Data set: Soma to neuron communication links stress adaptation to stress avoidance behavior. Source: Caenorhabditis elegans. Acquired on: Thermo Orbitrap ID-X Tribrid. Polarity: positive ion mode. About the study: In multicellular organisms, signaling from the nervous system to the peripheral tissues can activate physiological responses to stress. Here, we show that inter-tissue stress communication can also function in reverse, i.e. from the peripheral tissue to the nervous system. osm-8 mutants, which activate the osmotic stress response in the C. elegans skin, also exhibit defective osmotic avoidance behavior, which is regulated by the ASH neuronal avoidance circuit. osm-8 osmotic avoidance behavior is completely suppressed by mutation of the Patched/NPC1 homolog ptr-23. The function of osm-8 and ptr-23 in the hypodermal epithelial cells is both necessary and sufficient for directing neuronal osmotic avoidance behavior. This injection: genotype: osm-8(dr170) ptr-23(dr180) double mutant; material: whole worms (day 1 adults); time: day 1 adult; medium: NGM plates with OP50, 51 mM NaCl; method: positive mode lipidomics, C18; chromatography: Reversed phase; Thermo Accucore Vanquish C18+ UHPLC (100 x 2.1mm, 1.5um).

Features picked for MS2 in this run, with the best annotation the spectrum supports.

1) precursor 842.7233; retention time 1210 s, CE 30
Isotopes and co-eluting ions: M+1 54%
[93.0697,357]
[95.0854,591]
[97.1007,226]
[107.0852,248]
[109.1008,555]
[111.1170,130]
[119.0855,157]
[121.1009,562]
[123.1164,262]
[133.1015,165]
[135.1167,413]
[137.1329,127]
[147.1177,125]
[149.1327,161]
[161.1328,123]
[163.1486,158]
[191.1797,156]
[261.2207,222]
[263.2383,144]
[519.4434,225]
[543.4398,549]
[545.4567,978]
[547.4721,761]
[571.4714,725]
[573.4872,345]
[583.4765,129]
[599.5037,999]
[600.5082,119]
Lipid: TG 50:5 (C53H92O6, [M+NH4]+).
Assigned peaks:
- 599.5037 = C39H67O4+
- 573.4872 = C37H65O4+
- 571.4714 = C37H63O4+
- 547.4721 = C35H63O4+
- 545.4567 = C35H61O4+
- 543.4398 = C35H59O4+
- 261.2207 = C18H29O+
- 191.1797 = C14H23+
- 163.1486 = C12H19+
- 161.1328 = C12H17+
- 149.1327 = C11H17+
- 137.1329 = C10H17+
- 135.1167 = C10H15+
- 133.1015 = C10H13+
- 123.1164 = C9H15+
- 121.1009 = C9H13+
- 119.0855 = C9H11+
- 111.1170 = C8H15+
- 109.1008 = C8H13+
- 107.0852 = C8H11+
- 97.1007 = C7H13+
- 95.0854 = C7H11+
- 93.0697 = C7H9+

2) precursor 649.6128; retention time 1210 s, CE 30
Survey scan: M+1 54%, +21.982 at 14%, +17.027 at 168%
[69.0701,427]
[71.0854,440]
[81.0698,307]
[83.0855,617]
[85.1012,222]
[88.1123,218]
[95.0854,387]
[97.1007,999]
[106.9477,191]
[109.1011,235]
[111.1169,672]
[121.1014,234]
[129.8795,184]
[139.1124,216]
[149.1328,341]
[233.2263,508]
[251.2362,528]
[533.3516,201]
Tentative composition C42H81O4+.
Assigned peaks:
- 251.2362 = C17H31O+
- 233.2263 = C17H29+
- 149.1328 = C11H17+
- 139.1124 = C9H15O+
- 121.1014 = C9H13+
- 111.1169 = C8H15+
- 109.1011 = C8H13+
- 97.1007 = C7H13+
- 95.0854 = C7H11+
- 85.1012 = C6H13+
- 83.0855 = C6H11+
- 81.0698 = C6H9+
- 71.0854 = C5H11+
- 69.0701 = C5H9+

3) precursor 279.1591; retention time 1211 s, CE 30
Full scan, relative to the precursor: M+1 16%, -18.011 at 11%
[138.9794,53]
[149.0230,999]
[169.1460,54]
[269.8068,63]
Composition C16H23O4+; not identified further. Likely class: Benzene and substituted derivatives.
Assigned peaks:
- 149.0230 = C8H5O3+
Possible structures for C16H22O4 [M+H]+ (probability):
- Dibutyl phthalate, CCCCOC(=O)c1ccccc1C(=O)OCCCC (26%)
- Octyl hydrogen phthalate, CCCCCCCCOC(=O)c1ccccc1C(=O)O (6%)
- Diisobutyl phthalate, CC(C)COC(=O)c1ccccc1C(=O)OCC(C)C (5%)
- MEHP, CCCCC(CC)COC(=O)c1ccccc1C(=O)O (4%)
- other (59%)
